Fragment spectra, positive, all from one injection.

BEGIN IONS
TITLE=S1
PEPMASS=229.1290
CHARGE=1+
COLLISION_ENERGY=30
70.066 100 C4H8N+
71.069 3
72.081 3
114.066 89 C4H8N3O+
115.070 3
116.071 88 C5H10NO2+
117.074 4
166.097 49 C8H12N3O+ loss of CH5NO2
167.101 3
184.108 15 C8H14N3O2+ loss of CH3NO
205.927 4
211.119 7 C9H15N4O2+ loss of H2O
212.103 15 C9H14N3O3+ loss of NH3
229.129 80 C9H17N4O3+ precursor
END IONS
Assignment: C9H16N4O3, seen as [M+H]+. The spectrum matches N(delta)-(5-Methyl-4-oxo-2-imidazolin-2-yl)ornithine, CC1N=C(NCCCC(N)C(=O)O)NC1=O (MSI level 2). Alternative with the same formula: Cc1[nH]c(NCCCC(N)C(=O)O)nc1O. Belongs to Organic acids and derivatives > Carboxylic acids and derivatives. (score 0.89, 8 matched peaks). Elutes at 97 s.

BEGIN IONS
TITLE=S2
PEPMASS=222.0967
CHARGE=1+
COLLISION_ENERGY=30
61.040 8
104.107 22 C5H14NO+
122.060 8 C7H8NO+
126.055 13 C6H8NO2+ loss of C2H8O4
131.058 12
138.055 10 C7H8NO2+ loss of CH8O4
140.070 18 C7H10NO2+ loss of CH6O4
144.065 8 C6H10NO3+ loss of C2H6O3
149.023 24
158.081 38 C7H12NO3+ loss of CH2O2 + H2O
168.065 11 C8H10NO3+ loss of 3 H2O
176.092 17 C7H14NO4+ loss of CH2O2
186.076 100 C8H12NO4+ loss of 2 H2O
204.086 55 C8H14NO5+ loss of H2O
END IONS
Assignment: Ion formula C8H16NO6+; adduct and structure open. Estimated probability 1.00. Elutes at 94 s.

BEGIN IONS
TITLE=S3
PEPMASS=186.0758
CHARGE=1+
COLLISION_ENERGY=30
60.045 12 C2H6NO+
84.045 30 C4H6NO+
85.029 20 C4H5O2+
88.040 11 C3H6NO2+ loss of C5H6O2
96.045 18 C5H6NO+ loss of C3H6O3
98.060 24 C5H8NO+ loss of C3H4O3
113.000 47
114.055 16 C5H8NO2+ loss of C3H4O2
126.055 59 C6H8NO2+ loss of C2H4O2
138.055 100 C7H8NO2+ loss of CH4O2
140.070 41 C7H10NO2+ loss of CH2O2
144.065 69 C6H10NO3+ loss of C2H2O
168.065 25 C8H10NO3+ loss of H2O
186.077 60 C8H12NO4+ precursor
END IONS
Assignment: Ion formula C8H12NO4+; adduct and structure open. Estimated probability 1.00. Elutes at 94 s.

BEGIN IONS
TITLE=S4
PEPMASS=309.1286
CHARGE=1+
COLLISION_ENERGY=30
81.034 18 C5H5O+
97.029 45 C5H5O2+
126.055 26 C6H8NO2+
130.050 94 C5H8NO3+
142.050 14 C6H8NO3+
147.076 20 C5H11N2O3+
208.060 82 C10H10NO4+
225.087 97 C10H13N2O4+ loss of CH8O4
226.071 16 C10H12NO5+ loss of CH9NO3
237.087 23 C11H13N2O4+ loss of H8O4
238.070 25
256.081 28 C11H14NO6+ loss of 2 H2O + NH3
273.108 100 C11H17N2O6+ loss of 2 H2O
291.118 17 C11H19N2O7+ loss of H2O
END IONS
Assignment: Likely formula C11H20N2O8 ([M+H]+, ion C11H21N2O8+). Likely class: Carboxylic acids and derivatives. Estimated probability 0.98. Elutes at 89 s.
Candidates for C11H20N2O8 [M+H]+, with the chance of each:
  NC(=O)CCC(NCC(=O)C(O)C(O)C(O)CO)C(=O)O 0.45
  NC(=O)CCC(NC(C=O)C(O)C(O)C(O)CO)C(=O)O (in silico) 0.03
  other 0.52

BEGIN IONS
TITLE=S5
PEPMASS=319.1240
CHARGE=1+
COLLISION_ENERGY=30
84.045 21 C4H6NO+
101.071 21 C4H9N2O+
102.055 19 C4H8NO2+
127.050 29 C5H7N2O2+
130.050 74 C5H8NO3+
145.061 27 C5H9N2O3+
147.076 100 C5H11N2O3+
170.045 16 C7H8NO4+
172.071 16 C6H10N3O3+
173.055 23 C6H9N2O4+
187.071 24 C7H11N2O4+
204.098 18 C7H14N3O4+
238.082 12 C10H12N3O4+ loss of CH7NO3
256.092 11 C10H14N3O5+ loss of CH5NO2
END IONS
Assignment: Likely formula C11H18N4O7 ([M+H]+, ion C11H19N4O7+). Estimated probability 1.00. Elutes at 95 s.

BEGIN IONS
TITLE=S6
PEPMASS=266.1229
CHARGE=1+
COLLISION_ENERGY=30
86.060 7 C4H8NO+
98.060 9 C5H8NO+
104.071 6 C4H10NO2+
116.071 11 C5H10NO2+
166.050 7 C8H8NO3+
182.081 8 C9H12NO3+ loss of CH8O4
194.081 6 C10H12NO3+ loss of H8O4
212.055 5
230.066 17
230.102 22 C10H16NO5+ loss of 2 H2O
248.077 7
248.113 100 C10H18NO6+ loss of H2O
249.116 6
266.123 5 C10H20NO7+ precursor
END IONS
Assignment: Likely formula C10H19NO7 ([M+H]+, ion C10H20NO7+). Likely class: Carboxylic acids and derivatives. Estimated probability 0.95. Elutes at 91 s.
Candidates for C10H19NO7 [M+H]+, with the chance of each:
  1-[(3-carboxypropyl)amino]-1-deoxy-fructofuranose, O=C(O)CCCNCC1(O)OC(CO)C(O)C1O 0.30
  O=C(O)CCCNCC1(O)OCC(O)C(O)C1O 0.09
  O=C(O)CCCNC1C(O)OC(CO)C(O)C1O 0.06
  O=C(O)CCCNCC(=O)C(O)C(O)C(O)CO 0.04
  O=C(O)CCCNCC1OC(O)(CO)C(O)C1O 0.03
  other 0.48

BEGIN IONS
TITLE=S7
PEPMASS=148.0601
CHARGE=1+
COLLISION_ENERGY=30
56.050 2 C3H6N+ loss of C2H4O4
84.045 100 C4H6NO+ loss of CH2O2 + H2O
85.029 2 C4H5O2+ loss of CH5NO2
85.048 3
102.055 36 C4H8NO2+ loss of CH2O2
103.059 1
130.050 40 C5H8NO3+ loss of H2O
131.054 2
148.060 9 C5H10NO4+ precursor
END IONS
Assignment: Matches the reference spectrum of glutamic acid. Formula C5H9NO4, ion [M+H]+, structure NC(CCC(=O)O)C(=O)O. Class: Organic acids and derivatives > Carboxylic acids and derivatives. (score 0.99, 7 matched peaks). Elutes at 88 s.

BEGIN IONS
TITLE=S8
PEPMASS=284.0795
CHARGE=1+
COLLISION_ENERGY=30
56.050 30 C3H6N+
85.029 39 C4H5O2+
88.022 27 C3H6NS+
97.029 47 C5H5O2+
100.022 42 C4H6NS+
103.039 16 C4H7O3+
122.027 76 C3H8NO2S+
127.039 14 C6H7O3+
134.027 100 C4H8NO2S+
146.027 87 C5H8NO2S+
164.038 20 C5H10NO3S+
188.037 15 C7H10NO3S+ loss of C2H8O4
204.032 17 C7H10NO4S+ loss of C2H8O3
266.032 48
END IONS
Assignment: Ion formula C9H18NO7S+; adduct and structure open. Estimated probability 0.99. Elutes at 91 s.

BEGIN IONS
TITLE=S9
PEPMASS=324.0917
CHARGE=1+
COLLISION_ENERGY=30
84.045 29 C4H6NO+
97.029 100 C5H5O2+
126.055 22 C6H8NO2+
130.050 41 C5H8NO3+
130.086 20
147.113 29
180.065 20 C9H10NO3+
206.045 32 C10H8NO4+
208.060 25 C10H10NO4+
226.071 28 C10H12NO5+ loss of CH6O5
260.076 40 C10H14NO7+ loss of CH2O2 + H2O
270.060 45 C11H12NO7+ loss of 3 H2O
288.071 83 C11H14NO8+ loss of 2 H2O
306.082 43 C11H16NO9+ loss of H2O
END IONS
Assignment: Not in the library, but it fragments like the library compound (O=CC(NC(CCC(=O)O)C(=O)O)C(O)C(O)C(O)CO) offset by +13.9793 = +O -H2. Ion C11H18NO10+, neutral C11H17NO10. The link is tentative. Elutes at 95 s.

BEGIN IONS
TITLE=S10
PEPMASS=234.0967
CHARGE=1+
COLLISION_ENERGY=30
74.061 12 C3H8NO+
84.081 8 C5H10N+
90.055 46 C3H8NO2+
97.029 56 C5H5O2+
102.055 56 C4H8NO2+
127.039 16 C6H7O3+
143.058 25
161.068 13
168.065 13 C8H10NO3+ loss of CH6O3
170.081 23 C8H12NO3+ loss of CH2O2 + H2O
188.092 52 C8H14NO4+ loss of CH2O2
216.053 18
216.086 100 C9H14NO5+ loss of H2O
234.097 41 C9H16NO6+ precursor
END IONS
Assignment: Ion formula C9H16NO6+; adduct and structure open. Likely class: Carboxylic acids and derivatives. Estimated probability 1.00. Elutes at 89 s.

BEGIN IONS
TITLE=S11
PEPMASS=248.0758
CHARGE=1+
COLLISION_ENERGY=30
88.040 88 C3H6NO2+
98.060 33 C5H8NO+
98.984 31
122.060 61 C7H8NO+
131.058 43
134.045 66 C4H8NO4+
166.050 94 C8H8NO3+ loss of CH6O4
168.065 37 C8H10NO3+ loss of CH4O4
184.060 32 C8H10NO4+ loss of CH2O2 + H2O
194.045 32 C9H8NO4+ loss of 3 H2O
202.071 43 C8H12NO5+ loss of CH2O2
212.055 45 C9H10NO5+ loss of 2 H2O
230.066 100 C9H12NO6+ loss of H2O
230.101 37
END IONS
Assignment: Likely formula C9H13NO7 ([M+H]+, ion C9H14NO7+). Likely class: Carboxylic acids and derivatives. Estimated probability 0.78. Elutes at 92 s.

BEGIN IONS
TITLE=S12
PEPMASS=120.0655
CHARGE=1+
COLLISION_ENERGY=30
56.050 49 C3H6N+ loss of CH2O2 + H2O
57.034 3
74.061 100 C3H8NO+ loss of CH2O2
75.064 2
84.045 5 C4H6NO+ loss of 2 H2O
102.055 27 C4H8NO2+ loss of H2O
102.092 21
120.066 7 C4H10NO3+ precursor
END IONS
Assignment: Likely formula C4H9NO3 ([M+H]+, ion C4H10NO3+). Likely class: Carboxylic acids and derivatives. Estimated probability 1.00. Elutes at 88 s.
Candidates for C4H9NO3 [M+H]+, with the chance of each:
  threonine, CC(O)C(N)C(=O)O 0.16
  other 0.84

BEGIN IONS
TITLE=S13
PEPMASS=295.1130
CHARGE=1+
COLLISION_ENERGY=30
84.045 29 C4H6NO+
87.056 17 C3H7N2O+
102.055 26 C4H8NO2+
130.050 51 C5H8NO3+
133.061 12 C4H9N2O3+
134.045 33 C4H8NO4+
146.045 17 C5H8NO4+
148.060 100 C5H10NO4+
194.045 27 C9H8NO4+
211.071 70 C9H11N2O4+ loss of CH8O4
212.055 28 C9H10NO5+ loss of CH9NO3
259.092 35 C10H15N2O6+ loss of 2 H2O
260.076 58 C10H14NO7+ loss of H2O + NH3
278.087 25 C10H16NO8+ loss of NH3
END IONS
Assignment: Ion formula C10H19N2O8+; adduct and structure open. Estimated probability 1.00. Elutes at 89 s.

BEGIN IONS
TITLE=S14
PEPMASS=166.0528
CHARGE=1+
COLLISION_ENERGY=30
56.050 21 C3H6N+
74.024 100 C2H4NO2+ loss of C3H8OS
74.061 2 C3H8NO+ loss of C2H4O2S
75.027 25
84.045 1 C4H6NO+ loss of CH6O2S
102.055 20 C4H8NO2+ loss of CH4OS
108.044 2
120.081 26
121.084 1
126.022 3
138.055 2
149.026 21 C5H9O3S+ loss of NH3
149.060 1
166.053 18 C5H12NO3S+ precursor
END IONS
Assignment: Neutral formula C5H11NO3S ([M+H]+); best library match Methionine sulfoxide, SMILES OC(=O)C(N)CCS(C)=O. (Organic acids and derivatives > Carboxylic acids and derivatives). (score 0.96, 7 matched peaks). Elutes at 91 s.

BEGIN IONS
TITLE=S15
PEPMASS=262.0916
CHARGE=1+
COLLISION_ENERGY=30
81.034 12 C5H5O+
84.045 7 C4H6NO+
97.029 16 C5H5O2+
130.050 5 C5H8NO3+
131.058 8
132.077 18
132.102 100 C6H14NO2+
162.055 7 C9H8NO2+
180.065 31 C9H10NO3+ loss of CH6O4
198.076 5 C9H12NO4+ loss of CH2O2 + H2O
216.086 12 C9H14NO5+ loss of CH2O2
226.071 14 C10H12NO5+ loss of 2 H2O
244.081 9
262.092 5 C10H16NO7+ precursor
END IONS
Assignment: Likely formula C10H15NO7 ([M+H]+, ion C10H16NO7+). Likely class: Carboxylic acids and derivatives. Estimated probability 0.85. Elutes at 96 s.

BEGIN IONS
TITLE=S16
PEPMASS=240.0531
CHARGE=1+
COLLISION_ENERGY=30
97.029 10 C5H5O2+
108.012 7 C2H6NO2S+
120.011 10 C3H6NO2S+
126.022 25 C2H8NO3S+
131.058 8
136.006 9 C3H6NO3S+
138.022 63 C3H8NO3S+
151.983 9
152.037 9 C4H10NO3S+ loss of C3H4O3
168.032 22 C4H10NO4S+ loss of C3H4O2
180.032 60 C5H10NO4S+ loss of C2H4O2
204.032 92 C7H10NO4S+ loss of 2 H2O
222.043 100 C7H12NO5S+ loss of H2O
240.053 89 C7H14NO6S+ precursor
END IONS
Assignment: Ion formula C7H14NO6S+; adduct and structure open. Estimated probability 0.97. Elutes at 92 s.
Candidates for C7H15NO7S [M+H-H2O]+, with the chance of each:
  O=CC(O)C(O)C(O)CNCCS(=O)(=O)O (in silico) 0.22
  other 0.78

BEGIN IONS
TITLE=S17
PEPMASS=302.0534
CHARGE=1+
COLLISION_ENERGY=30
97.029 22 C5H5O2+
126.022 5 C2H8NO3S+
138.022 5 C3H8NO3S+
157.037 4
168.032 6 C4H10NO4S+
178.017 7 C5H8NO4S+
204.032 20 C7H10NO4S+ loss of CH6O5
220.027 2
222.044 2
266.033 100 C8H12NO7S+ loss of 2 H2O
267.035 5
284.043 60 C8H14NO8S+ loss of H2O
285.046 3
302.054 2 C8H16NO9S+ precursor
END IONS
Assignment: Likely formula C8H15NO9S ([M+H]+, ion C8H16NO9S+). Estimated probability 0.93. Elutes at 90 s.
Candidates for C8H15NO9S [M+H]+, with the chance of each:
  O=C(NCCS(=O)(=O)O)C1OC(O)C(O)C(O)C1O (in silico) 0.11
  other 0.89

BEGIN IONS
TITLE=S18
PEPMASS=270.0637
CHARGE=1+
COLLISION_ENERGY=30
97.029 53 C5H5O2+
115.039 5 C5H7O3+
126.022 36 C2H8NO3S+
127.039 10 C6H7O3+
138.022 100 C3H8NO3S+
143.058 10
168.032 14 C4H10NO4S+
180.032 6 C5H10NO4S+ loss of C3H6O3
192.032 10 C6H10NO4S+ loss of C2H6O3
204.032 29 C7H10NO4S+ loss of CH6O3
234.043 6 C8H12NO5S+ loss of 2 H2O
252.053 80 C8H14NO6S+ loss of H2O
253.056 5
270.064 38 C8H16NO7S+ precursor
END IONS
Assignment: Ion formula C8H16NO7S+; adduct and structure open. Likely class: Organic sulfonic acids and derivatives. Estimated probability 1.00. Elutes at 90 s.

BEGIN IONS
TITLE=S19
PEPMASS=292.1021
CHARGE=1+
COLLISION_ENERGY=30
84.081 52 C5H10N+
97.029 73 C5H5O2+
114.055 25 C5H8NO2+
127.039 31 C6H7O3+
130.050 53 C5H8NO3+
130.086 46 C6H12NO2+
142.050 27 C6H8NO3+
148.060 61 C5H10NO4+
160.060 29 C6H10NO4+
208.060 36 C10H10NO4+ loss of CH8O4
226.071 100 C10H12NO5+ loss of CH6O3
246.097 42
274.091 47
292.103 35 C11H18NO8+ precursor
END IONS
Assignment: Ion formula C11H18NO8+; adduct and structure open. Likely class: Carboxylic acids and derivatives. Estimated probability 1.00. Elutes at 94 s.

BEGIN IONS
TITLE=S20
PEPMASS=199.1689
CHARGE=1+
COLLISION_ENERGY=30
55.055 11 C4H7+
60.081 6
69.070 100 C5H9+
71.050 10 C4H7O+
74.097 47
83.086 6 C6H11+
95.061 14
100.076 22
111.117 87 C8H15+ loss of C4H8O2
146.961 7
154.042 14
154.134 9
163.087 7
181.097 8
END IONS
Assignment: Likely formula C12H22O2 ([M+H]+, ion C12H23O2+). Estimated probability 0.91. Elutes at 93 s.

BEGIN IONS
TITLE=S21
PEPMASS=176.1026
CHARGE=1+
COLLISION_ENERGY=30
60.056 3
70.066 30 C4H8N+
113.071 44 C5H9N2O+ loss of CH5NO2
114.055 8 C5H8NO2+ loss of CH6N2O
114.074 2
115.087 16 C5H11N2O+ loss of CH3NO2
116.071 11 C5H10NO2+ loss of CH4N2O
130.098 2
133.097 1 C5H13N2O2+ loss of HNCO
141.066 2 C6H9N2O2+ loss of H2O + NH3
158.092 1
159.076 100 C6H11N2O3+ loss of NH3
160.080 4
176.103 3 C6H14N3O3+ precursor
END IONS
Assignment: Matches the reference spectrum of Citrulline. Formula C6H13N3O3, ion [M+H]+, structure NC(=O)NCCCC(N)C(=O)O. Class: Organic acids and derivatives / Carboxylic acids and derivatives. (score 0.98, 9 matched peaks). Elutes at 90 s.

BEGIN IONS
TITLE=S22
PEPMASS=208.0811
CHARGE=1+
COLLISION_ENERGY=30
76.040 8 C2H6NO2+
88.040 10 C3H6NO2+
102.091 3
108.045 10 C6H6NO+
115.039 3
126.055 14 C6H8NO2+ loss of CH6O4
130.050 9 C5H8NO3+ loss of C2H6O3
144.065 12 C6H10NO3+ loss of CH2O2 + H2O
154.050 11 C7H8NO3+ loss of 3 H2O
162.076 4 C6H12NO4+ loss of CH2O2
172.060 100 C7H10NO4+ loss of 2 H2O
173.064 4
190.071 49 C7H12NO5+ loss of H2O
190.107 7
END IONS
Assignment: Likely formula C7H13NO6 ([M+H]+, ion C7H14NO6+). Likely class: Carboxylic acids and derivatives. Estimated probability 0.97. Elutes at 90 s.

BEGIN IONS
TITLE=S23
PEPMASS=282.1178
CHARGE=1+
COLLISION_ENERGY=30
97.029 35 C5H5O2+
98.060 13 C5H8NO+
102.055 27 C4H8NO2+
120.066 46 C4H10NO3+
132.065 21 C5H10NO3+
144.065 80 C6H10NO3+
170.081 13 C8H12NO3+
186.076 52 C8H12NO4+ loss of C2H8O4
198.076 22 C9H12NO4+ loss of CH8O4
200.092 17 C9H14NO4+ loss of CH6O4
216.086 17 C9H14NO5+ loss of CH6O3
228.087 15 C10H14NO5+ loss of 3 H2O
246.097 100 C10H16NO6+ loss of 2 H2O
264.107 52 C10H18NO7+ loss of H2O
END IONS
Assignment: Likely formula C10H19NO8 ([M+H]+, ion C10H20NO8+). Estimated probability 0.99. Elutes at 92 s.
Candidates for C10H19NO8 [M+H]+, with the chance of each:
  CC(O)C(NCC1(O)OCC(O)C(O)C1O)C(=O)O 0.09
  CC(O)C(NCC(=O)C(O)C(O)C(O)CO)C(=O)O 0.06
  CC(O)C(NC(C=O)C(O)C(O)C(O)CO)C(=O)O (in silico) 0.06
  N-(1-Deoxy-1-fructosyl)threonine, CC(O)C(NCC1(O)OC(CO)C(O)C1O)C(=O)O 0.04
  other 0.75

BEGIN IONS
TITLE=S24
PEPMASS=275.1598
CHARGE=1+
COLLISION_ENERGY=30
84.045 11 C4H6NO+
84.081 100 C5H10N+
113.000 20
121.028 8 C7H5O2+
126.128 9 C8H16N+
128.071 6 C6H10NO2+
130.050 34 C5H8NO3+
130.086 80 C6H12NO2+
147.076 18 C5H11N2O3+
147.113 10 C6H15N2O2+
186.020 4
211.144 18 C11H19N2O2+ loss of CH2O2 + H2O
257.150 6 C12H21N2O4+ loss of H2O
275.160 19 C12H23N2O5+ precursor
END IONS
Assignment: Likely formula C12H22N2O5 ([M+H]+, ion C12H23N2O5+). Likely class: Carboxylic acids and derivatives. Estimated probability 0.98. Elutes at 95 s.
Candidates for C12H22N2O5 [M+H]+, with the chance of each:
  2-amino-6-(5-carboxypentanoylamino)hexanoic acid, NC(CCCCNC(=O)CCCCC(=O)O)C(=O)O (in silico) 0.05
  6-amino-2-(5-carboxypentanoylamino)hexanoic acid, NCCCCC(NC(=O)CCCCC(=O)O)C(=O)O (in silico) 0.05
  other 0.90

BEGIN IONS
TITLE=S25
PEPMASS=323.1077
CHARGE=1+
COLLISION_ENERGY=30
81.034 16 C5H5O+
84.045 30 C4H6NO+
97.029 85 C5H5O2+
126.055 27 C6H8NO2+
130.050 100 C5H8NO3+
142.050 15 C6H8NO3+
162.055 11 C9H8NO2+
206.045 21 C10H8NO4+
208.060 61 C10H10NO4+
224.055 16 C10H10NO5+ loss of CH9NO4
226.069 12
252.050 16 C11H10NO6+ loss of H9NO3
270.061 77 C11H12NO7+ loss of 2 H2O + NH3
287.087 37 C11H15N2O7+ loss of 2 H2O
END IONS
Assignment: Likely formula C11H18N2O9 ([M+H]+, ion C11H19N2O9+). Likely class: Carboxylic acids and derivatives. Estimated probability 0.93. Elutes at 92 s.

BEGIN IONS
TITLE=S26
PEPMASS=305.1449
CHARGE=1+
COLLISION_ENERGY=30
84.081 53 C5H10N+
88.040 18 C3H6NO2+
113.000 11
126.103 9 C6H12N3+
130.086 78 C6H12NO2+
134.045 11 C4H8NO4+
147.113 41 C6H15N2O2+
172.108 39
173.092 29 C7H13N2O3+
224.103 12 C10H14N3O3+ loss of CH7NO3
242.113 24 C10H16N3O4+ loss of CH5NO2
260.124 52 C10H18N3O5+ loss of CH3NO
287.135 26 C11H19N4O5+ loss of H2O
305.145 100 C11H21N4O6+ precursor
END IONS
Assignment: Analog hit: Argininosuccinic acid | N=C(NCCCC(N)C(=O)O)NC(CC(=O)O)C(=O)O | [M+H]+ | delta +14.0157 | +CH2. Ion C11H21N4O6+, neutral C11H20N4O6. The formula is firmer than the structure. Elutes at 95 s.

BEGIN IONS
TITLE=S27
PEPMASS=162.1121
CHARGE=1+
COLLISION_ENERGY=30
60.081 11 C3H10N+
85.029 2 C4H5O2+ loss of C3H11NO
102.092 4 C5H12NO+ loss of C2H4O2
103.039 14 C4H7O3+ loss of C3H9N
162.112 100 C7H16NO3+ precursor
END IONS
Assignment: Ion formula C7H16NO3+; adduct and structure open. Estimated probability 1.00. Elutes at 88 s.

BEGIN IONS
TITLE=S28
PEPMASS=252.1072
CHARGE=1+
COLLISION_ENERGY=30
90.055 38 C3H8NO2+
97.029 35 C5H5O2+
102.055 35 C4H8NO2+
106.050 9 C3H8NO3+
126.022 12
127.039 11 C6H7O3+
143.058 11
170.081 10 C8H12NO3+ loss of CH6O4
188.055 7 C7H10NO5+ loss of C2H8O2
188.092 34 C8H14NO4+ loss of CH2O2 + H2O
216.051 68
216.086 100 C9H14NO5+ loss of 2 H2O
234.062 19
234.097 86 C9H16NO6+ loss of H2O
END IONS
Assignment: Likely formula C9H17NO7 ([M+H]+, ion C9H18NO7+). Likely class: Carboxylic acids and derivatives. Estimated probability 0.95. Elutes at 90 s.
Candidates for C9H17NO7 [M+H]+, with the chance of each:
  N-(1-Deoxy-1-fructosyl)alanine, CC(NCC1(O)OC(CO)C(O)C1O)C(=O)O 0.17
  N-(1-deoxy-fructopyranos-1-yl)-alanine betaine, CC(NCC1(O)OCC(O)C(O)C1O)C(=O)O 0.11
  CC(NCC(=O)C(O)C(O)C(O)CO)C(=O)O 0.06
  CC(NC(C=O)C(O)C(O)C(O)CO)C(=O)O 0.04
  CC(NC1(CO)OCC(O)C(O)C1O)C(=O)O 0.04
  other 0.58

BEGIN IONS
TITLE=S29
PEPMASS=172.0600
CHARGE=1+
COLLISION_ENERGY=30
68.050 10 C4H6N+
72.045 13 C3H6NO+
84.045 74 C4H6NO+ loss of C3H4O3
85.029 9 C4H5O2+ loss of C3H5NO2
89.071 28
98.984 14
108.045 28 C6H6NO+ loss of CH2O2 + H2O
113.084 53
126.055 54 C6H8NO2+ loss of CH2O2
128.107 31
130.050 100 C5H8NO3+ loss of C2H2O
131.054 8
154.050 14 C7H8NO3+ loss of H2O
172.061 39 C7H10NO4+ precursor
END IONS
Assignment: Ion formula C7H10NO4+; adduct and structure open. Estimated probability 1.00. Elutes at 90 s.

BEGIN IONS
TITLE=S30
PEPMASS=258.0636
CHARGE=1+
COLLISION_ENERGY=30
97.029 2 C5H5O2+
98.985 2
104.107 17
115.039 2 C5H7O3+
126.022 11 C2H8NO3S+
136.006 2 C3H6NO3S+
138.022 18 C3H8NO3S+
140.068 2
168.032 8 C4H10NO4S+ loss of C3H6O3
180.032 19 C5H10NO4S+ loss of C2H6O3
204.032 31 C7H10NO4S+ loss of 3 H2O
222.043 46 C7H12NO5S+ loss of 2 H2O
240.053 100 C7H14NO6S+ loss of H2O
241.057 5
END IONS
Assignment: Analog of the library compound (O=S(=O)(O)CCNCC(O)C(O)CO); mass difference +27.9949, +CO. That gives C7H15NO7S ([M+H]+). Treat the relationship as a lead only. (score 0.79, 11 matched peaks). Elutes at 93 s.

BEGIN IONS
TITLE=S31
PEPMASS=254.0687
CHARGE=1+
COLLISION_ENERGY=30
57.034 11 C3H5O+
73.029 18 C3H5O2+
85.029 11 C4H5O2+
97.029 10 C5H5O2+
100.022 29 C4H6NS+
115.039 14 C5H7O3+
122.027 100 C3H8NO2S+
126.022 23 C2H8NO3S+
130.050 10 C5H8NO3+
133.049 29 C5H9O4+
146.027 56 C5H8NO2S+
172.042 18 C7H10NO2S+ loss of CH6O4
218.048 14 C8H12NO4S+ loss of 2 H2O
238.038 11 C7H12NO6S+ loss of CH4
END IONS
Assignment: Likely formula C8H15NO6S ([M+H]+, ion C8H16NO6S+). Estimated probability 0.98. Elutes at 96 s.
Candidates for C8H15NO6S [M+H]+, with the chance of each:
  Ribose-cysteine, O=C(O)C1CSC(C(O)C(O)C(O)CO)N1 0.21
  O=C(O)C(CS)NC1OCC(O)C(O)C1O 0.14
  O=C(O)C(CS)NC1OC(CO)C(O)C1O 0.13
  other 0.52

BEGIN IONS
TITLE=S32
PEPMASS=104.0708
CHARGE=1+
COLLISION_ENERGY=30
58.066 5
60.081 33 C3H10N+ loss of CO2
68.050 2 C4H6N+ loss of 2 H2O
69.034 25 C4H5O+ loss of H2O + NH3
86.060 26 C4H8NO+ loss of H2O
87.044 100 C4H7O2+ loss of NH3
88.048 2
104.071 7 C4H10NO2+ precursor
END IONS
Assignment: C4H9NO2, seen as [M+H]+. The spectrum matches gamma-Aminobutyric acid, NCCCC(=O)O (MSI level 2). Compound class: Organic acids and derivatives / Carboxylic acids and derivatives. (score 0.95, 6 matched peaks). Elutes at 88 s.

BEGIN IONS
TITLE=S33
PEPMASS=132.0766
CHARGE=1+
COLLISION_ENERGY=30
58.066 2
59.074 2
86.072 1
86.097 2
87.056 3
90.055 100 C3H8NO2+ loss of CH2N2
91.059 2
114.066 3
115.050 2
132.077 71 C4H10N3O2+ precursor
END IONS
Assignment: Ion formula C4H10N3O2+; adduct and structure open. Likely class: Carboxylic acids and derivatives. Possibly formed in the source. Estimated probability 1.00. Elutes at 96 s.

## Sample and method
Organism: Mus musculus
Mass spectrometer: Thermo Q Exactive Orbitrap
Material: kidney
Method: positive mode
Strain: C57BL/6
Treatment: sham surgery
Time: day 21 after surgery
Sample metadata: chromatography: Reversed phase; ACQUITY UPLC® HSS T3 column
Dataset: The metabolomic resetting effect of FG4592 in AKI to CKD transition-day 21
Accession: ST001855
